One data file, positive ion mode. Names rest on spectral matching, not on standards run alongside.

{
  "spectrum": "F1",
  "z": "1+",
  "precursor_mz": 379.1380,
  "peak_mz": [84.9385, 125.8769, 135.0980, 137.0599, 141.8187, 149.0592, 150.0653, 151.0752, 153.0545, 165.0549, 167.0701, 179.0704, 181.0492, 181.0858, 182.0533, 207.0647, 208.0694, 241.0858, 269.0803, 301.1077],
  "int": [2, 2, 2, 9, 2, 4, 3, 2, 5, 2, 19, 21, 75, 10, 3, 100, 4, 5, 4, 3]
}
Ion C19H23O8+, likely [M+H]+ of C19H22O8; structure open. RT 8.9 min.
Candidates for C19H22O8 [M+H]+, with the chance of each: COc1cc(C(=O)C(CO)c2cc(OC)c(O)c(OC)c2)cc(OC)c1O 0.18; COc1cc(C(=O)C(CO)Oc2c(OC)cccc2OC)cc(OC)c1O 0.07; not listed 0.75

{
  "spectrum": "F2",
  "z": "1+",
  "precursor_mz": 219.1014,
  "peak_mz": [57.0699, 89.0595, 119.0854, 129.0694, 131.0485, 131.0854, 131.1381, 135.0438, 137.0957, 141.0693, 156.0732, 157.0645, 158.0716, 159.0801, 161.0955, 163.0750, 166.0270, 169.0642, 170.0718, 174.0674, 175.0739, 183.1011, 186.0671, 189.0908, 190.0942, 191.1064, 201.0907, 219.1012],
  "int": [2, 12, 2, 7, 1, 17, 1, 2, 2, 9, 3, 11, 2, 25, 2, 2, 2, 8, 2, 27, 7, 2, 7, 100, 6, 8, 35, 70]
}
The ion is C13H15O3+. May be an in-source fragment. RT 8.9 min.

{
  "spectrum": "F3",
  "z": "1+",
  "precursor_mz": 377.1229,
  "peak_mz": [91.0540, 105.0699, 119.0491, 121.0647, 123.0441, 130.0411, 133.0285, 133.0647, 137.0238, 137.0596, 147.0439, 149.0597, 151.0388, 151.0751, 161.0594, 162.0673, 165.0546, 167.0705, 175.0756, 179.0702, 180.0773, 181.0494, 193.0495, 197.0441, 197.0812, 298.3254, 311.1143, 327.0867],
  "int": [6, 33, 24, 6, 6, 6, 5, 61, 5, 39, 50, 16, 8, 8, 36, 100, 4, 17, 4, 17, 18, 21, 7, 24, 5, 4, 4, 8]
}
Main product ions: 161.0594 C10H9O2+, 147.0439 C9H7O2+, 137.0596 C8H9O2+, 133.0647 C9H9O+. Ion C19H21O8+, likely [M+H]+ of C19H20O8; structure open. RT 8.9 min.
Candidates, with the chance of each: COC(=O)c1cc(OC)c2c(c1)OC(c1ccc(O)c(OC)c1)C(CO)O2 as [M+H]+ 0.14; COc1cc(C(O)C(CO)Oc2c(OC)cc(C(=O)O)cc2OC)ccc1O as [M+H-H2O]+ 0.04; not listed 0.82

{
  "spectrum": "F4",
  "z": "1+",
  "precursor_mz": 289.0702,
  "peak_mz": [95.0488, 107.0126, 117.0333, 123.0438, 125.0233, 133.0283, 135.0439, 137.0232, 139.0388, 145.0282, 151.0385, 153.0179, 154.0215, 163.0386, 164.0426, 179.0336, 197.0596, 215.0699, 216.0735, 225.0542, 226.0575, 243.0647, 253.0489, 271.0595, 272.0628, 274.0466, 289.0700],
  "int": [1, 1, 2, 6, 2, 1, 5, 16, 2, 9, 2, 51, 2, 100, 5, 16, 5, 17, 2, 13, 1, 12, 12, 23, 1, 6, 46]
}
Losses: H2O (water) to 271.0595. [M+H]+ of C15H12O6. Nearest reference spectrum Eriodictyol, O=C1CC(c2ccc(O)c(O)c2)Oc2cc(O)cc(O)c21; the fit is partial, so an isomer is as likely. Ambiguous: 3-(3,4-Dihydroxyphenyl)-1-(2,4,6-trihydroxyphenyl)prop-2-en-1-one (O=C(C=Cc1ccc(O)c(O)c1)c1c(O)cc(O)cc1O) fits too. Belongs to Flavonoids. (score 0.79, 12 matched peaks). RT 8.9 min.

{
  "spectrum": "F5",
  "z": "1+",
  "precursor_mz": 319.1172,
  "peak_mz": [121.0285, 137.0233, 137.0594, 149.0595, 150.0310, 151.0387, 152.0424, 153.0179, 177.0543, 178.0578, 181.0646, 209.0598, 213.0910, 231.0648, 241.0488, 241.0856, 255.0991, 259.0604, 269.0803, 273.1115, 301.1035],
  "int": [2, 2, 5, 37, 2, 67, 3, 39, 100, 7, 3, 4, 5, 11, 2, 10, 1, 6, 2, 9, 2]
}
Ion C17H19O6+, likely [M+H]+ of C17H18O6; structure open. RT 8.9 min.
Candidates for C17H18O6 [M+H]+, with the chance of each: COc1cc(C(=O)C(CO)c2ccc(O)c(OC)c2)ccc1O 0.41; Erone, COc1cc(C(=O)C(CO)Oc2ccccc2OC)ccc1O 0.18; COc1ccc(C(=O)C(O)Cc2ccc(O)c(OC)c2)c(O)c1 0.07; COc1ccc(O)c(C(=O)C(CO)c2ccc(OC)c(O)c2)c1 0.04; not listed 0.30

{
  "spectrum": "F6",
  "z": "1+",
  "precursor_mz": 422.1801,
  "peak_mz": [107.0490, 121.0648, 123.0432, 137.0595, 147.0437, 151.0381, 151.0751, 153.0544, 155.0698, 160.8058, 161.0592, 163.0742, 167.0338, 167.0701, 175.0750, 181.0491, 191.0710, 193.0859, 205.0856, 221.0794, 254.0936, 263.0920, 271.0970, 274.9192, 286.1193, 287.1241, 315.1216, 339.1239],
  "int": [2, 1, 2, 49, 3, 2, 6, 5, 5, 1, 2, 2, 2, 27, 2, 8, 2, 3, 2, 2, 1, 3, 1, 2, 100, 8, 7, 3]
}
Ion C21H28NO8+, likely [M+NH4]+ of C21H24O8; structure open. RT 8.9 min.

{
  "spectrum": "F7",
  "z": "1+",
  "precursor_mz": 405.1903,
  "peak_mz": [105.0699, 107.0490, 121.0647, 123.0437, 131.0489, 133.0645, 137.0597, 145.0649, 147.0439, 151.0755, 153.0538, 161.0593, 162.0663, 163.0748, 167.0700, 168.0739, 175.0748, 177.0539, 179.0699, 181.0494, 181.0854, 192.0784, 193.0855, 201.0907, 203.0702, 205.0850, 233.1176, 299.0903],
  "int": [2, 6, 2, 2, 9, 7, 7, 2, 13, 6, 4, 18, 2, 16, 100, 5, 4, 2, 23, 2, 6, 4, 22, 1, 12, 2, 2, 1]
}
The ion is C22H29O7+. RT 9.0 min.

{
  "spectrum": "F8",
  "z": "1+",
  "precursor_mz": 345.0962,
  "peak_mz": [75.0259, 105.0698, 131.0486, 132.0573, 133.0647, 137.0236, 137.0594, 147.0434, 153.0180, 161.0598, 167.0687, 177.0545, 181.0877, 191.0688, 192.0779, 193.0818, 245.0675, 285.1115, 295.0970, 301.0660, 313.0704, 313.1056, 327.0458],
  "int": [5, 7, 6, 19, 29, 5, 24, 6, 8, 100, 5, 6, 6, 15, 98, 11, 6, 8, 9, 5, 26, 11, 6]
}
The ion is C18H17O7+. RT 9.0 min.
Candidates for C18H18O8 [M+H-H2O]+, with the chance of each: COc1cc(C2Oc3cc(C(=O)O)ccc3OC2CO)cc(OC)c1O (in silico) 0.11; COc1cc(C2Oc3ccc(C(=O)O)cc3OC2CO)cc(OC)c1O (in silico) 0.03; not listed 0.86

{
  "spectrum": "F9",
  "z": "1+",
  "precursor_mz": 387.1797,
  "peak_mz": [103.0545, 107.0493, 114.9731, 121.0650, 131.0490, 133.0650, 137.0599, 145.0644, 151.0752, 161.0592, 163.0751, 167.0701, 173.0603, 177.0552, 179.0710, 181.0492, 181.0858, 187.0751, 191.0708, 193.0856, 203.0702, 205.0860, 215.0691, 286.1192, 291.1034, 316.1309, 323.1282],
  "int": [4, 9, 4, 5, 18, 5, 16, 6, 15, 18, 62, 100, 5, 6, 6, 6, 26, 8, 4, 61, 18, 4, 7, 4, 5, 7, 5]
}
The ion is C22H27O6+. RT 9.0 min.

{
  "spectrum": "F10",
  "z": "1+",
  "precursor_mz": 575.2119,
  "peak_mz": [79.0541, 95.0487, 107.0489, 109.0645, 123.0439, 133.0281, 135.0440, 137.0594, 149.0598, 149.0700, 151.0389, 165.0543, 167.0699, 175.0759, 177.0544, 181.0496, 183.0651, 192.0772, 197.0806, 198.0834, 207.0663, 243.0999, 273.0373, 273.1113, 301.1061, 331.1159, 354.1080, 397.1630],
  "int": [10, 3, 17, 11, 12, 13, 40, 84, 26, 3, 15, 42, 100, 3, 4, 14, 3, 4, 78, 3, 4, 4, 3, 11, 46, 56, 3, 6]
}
Ion C29H35O12+, likely [M+H]+ of C29H34O12; structure open. RT 9.0 min.

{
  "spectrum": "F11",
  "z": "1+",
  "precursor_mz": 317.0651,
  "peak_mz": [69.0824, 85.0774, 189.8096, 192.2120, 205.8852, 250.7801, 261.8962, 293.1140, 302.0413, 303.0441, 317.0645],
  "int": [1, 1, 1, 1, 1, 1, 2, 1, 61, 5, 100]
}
The ion is C16H13O7+. Likely class: Flavonoids. RT 9.0 min.

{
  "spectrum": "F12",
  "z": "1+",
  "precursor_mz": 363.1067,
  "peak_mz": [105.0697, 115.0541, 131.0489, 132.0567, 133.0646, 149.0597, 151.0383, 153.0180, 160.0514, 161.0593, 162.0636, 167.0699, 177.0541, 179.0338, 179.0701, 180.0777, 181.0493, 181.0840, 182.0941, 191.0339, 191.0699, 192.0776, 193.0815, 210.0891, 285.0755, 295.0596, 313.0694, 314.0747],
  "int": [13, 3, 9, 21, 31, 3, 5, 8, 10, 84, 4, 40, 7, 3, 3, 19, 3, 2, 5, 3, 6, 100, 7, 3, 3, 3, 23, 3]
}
Ion C18H19O8+, likely [M+H]+ of C18H18O8; structure open. RT 9.1 min.

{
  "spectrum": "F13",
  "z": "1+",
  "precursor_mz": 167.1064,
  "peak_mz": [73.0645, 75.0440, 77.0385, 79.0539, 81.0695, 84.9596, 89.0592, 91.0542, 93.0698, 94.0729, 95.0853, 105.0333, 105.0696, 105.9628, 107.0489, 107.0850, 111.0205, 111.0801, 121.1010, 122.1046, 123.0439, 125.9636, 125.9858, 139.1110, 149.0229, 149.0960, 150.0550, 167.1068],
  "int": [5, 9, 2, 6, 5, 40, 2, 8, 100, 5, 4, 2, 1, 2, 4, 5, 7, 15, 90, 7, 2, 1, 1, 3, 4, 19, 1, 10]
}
Fragment formulas: 121.1010 C9H13+, 93.0698 C7H9+. The ion is C10H15O2+. May be an in-source fragment. RT 9.1 min.

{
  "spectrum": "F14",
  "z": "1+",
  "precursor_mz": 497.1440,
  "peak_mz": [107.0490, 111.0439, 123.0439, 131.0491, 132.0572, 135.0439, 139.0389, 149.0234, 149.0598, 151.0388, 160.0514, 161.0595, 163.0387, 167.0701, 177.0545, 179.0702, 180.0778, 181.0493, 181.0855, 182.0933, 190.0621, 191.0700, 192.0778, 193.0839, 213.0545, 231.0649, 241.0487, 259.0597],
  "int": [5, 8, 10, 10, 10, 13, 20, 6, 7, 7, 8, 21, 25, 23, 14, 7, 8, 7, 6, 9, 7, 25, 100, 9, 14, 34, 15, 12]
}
The ion is C26H25O10+. RT 9.1 min.

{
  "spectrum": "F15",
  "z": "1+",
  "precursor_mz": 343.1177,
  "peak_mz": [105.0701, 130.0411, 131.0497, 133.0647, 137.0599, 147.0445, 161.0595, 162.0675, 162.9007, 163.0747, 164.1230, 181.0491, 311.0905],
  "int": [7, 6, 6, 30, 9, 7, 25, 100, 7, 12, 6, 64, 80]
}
The ion is C19H19O6+. RT 9.1 min.

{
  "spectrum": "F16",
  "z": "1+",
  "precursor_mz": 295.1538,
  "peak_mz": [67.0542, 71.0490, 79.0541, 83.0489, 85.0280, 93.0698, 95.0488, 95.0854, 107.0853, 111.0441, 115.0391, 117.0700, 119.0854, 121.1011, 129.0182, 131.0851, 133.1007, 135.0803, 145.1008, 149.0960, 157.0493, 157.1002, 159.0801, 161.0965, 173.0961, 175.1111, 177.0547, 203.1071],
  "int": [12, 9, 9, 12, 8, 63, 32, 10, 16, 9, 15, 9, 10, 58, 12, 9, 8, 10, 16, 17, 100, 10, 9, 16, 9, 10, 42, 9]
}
Ion C16H23O5+, likely [M+H]+ of C16H22O5; structure open. RT 9.1 min.

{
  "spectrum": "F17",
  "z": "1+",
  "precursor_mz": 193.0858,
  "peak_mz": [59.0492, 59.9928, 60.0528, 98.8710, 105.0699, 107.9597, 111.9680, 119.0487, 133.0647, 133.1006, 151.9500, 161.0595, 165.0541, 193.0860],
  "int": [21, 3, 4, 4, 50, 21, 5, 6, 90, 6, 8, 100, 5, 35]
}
The ion is C11H13O3+. Likely class: Phenols. RT 9.2 min.

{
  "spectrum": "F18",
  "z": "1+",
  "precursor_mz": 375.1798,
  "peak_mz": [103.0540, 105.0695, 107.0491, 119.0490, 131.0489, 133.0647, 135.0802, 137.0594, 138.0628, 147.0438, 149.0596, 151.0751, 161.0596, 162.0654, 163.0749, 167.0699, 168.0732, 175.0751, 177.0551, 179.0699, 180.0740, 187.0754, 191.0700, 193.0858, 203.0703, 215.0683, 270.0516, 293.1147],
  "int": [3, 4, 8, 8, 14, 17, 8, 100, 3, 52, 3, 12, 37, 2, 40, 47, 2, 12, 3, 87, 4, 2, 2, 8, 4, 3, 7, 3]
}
The ion is C21H27O6+. RT 9.2 min.

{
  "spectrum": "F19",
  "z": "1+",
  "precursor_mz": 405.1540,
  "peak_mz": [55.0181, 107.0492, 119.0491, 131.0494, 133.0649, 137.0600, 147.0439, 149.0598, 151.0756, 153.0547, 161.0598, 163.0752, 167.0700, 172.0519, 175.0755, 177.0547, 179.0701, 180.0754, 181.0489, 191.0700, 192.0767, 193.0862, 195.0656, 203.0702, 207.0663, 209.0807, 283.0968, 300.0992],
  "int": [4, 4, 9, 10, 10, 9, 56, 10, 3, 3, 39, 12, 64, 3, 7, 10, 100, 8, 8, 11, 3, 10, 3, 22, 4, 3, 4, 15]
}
Ion C21H25O8+, likely [M+H]+ of C21H24O8; structure open. RT 9.2 min.
Candidates for C21H24O8 [M+H]+, with the chance of each: Nitidanin, COc1cc(C2Oc3cc(C=CCO)cc(OC)c3OC2CO)cc(OC)c1O 0.12; COc1cc(C=CC=O)ccc1OC(CO)C(O)c1cc(OC)c(O)c(OC)c1 0.04; not listed 0.84

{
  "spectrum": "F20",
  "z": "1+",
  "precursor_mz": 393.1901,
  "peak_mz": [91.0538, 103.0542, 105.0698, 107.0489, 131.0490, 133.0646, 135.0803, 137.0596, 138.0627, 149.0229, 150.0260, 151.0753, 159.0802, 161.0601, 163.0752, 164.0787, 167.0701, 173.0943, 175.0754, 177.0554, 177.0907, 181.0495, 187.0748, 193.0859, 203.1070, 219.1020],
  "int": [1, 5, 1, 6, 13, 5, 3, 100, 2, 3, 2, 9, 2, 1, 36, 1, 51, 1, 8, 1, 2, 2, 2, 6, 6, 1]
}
Ion C21H29O7+, likely [M+H]+ of C21H28O7; structure open. Likely class: Dibenzylbutane lignans. RT 9.2 min.
Candidates for C21H28O7 [M+H]+, with the chance of each: COc1cc(CC(CO)C(CO)Cc2cc(OC)c(O)c(OC)c2)ccc1O 0.44; not listed 0.56

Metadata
The study covers: Bacteria, Fungi
Instrument: Q Exactive Plus
Study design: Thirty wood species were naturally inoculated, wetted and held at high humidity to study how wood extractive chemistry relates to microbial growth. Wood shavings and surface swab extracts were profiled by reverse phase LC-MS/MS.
Sample: extract: 50% methanol soak; method: reverse phase LC-MS/MS, Q Exactive Plus; material: wood shavings extract
Study: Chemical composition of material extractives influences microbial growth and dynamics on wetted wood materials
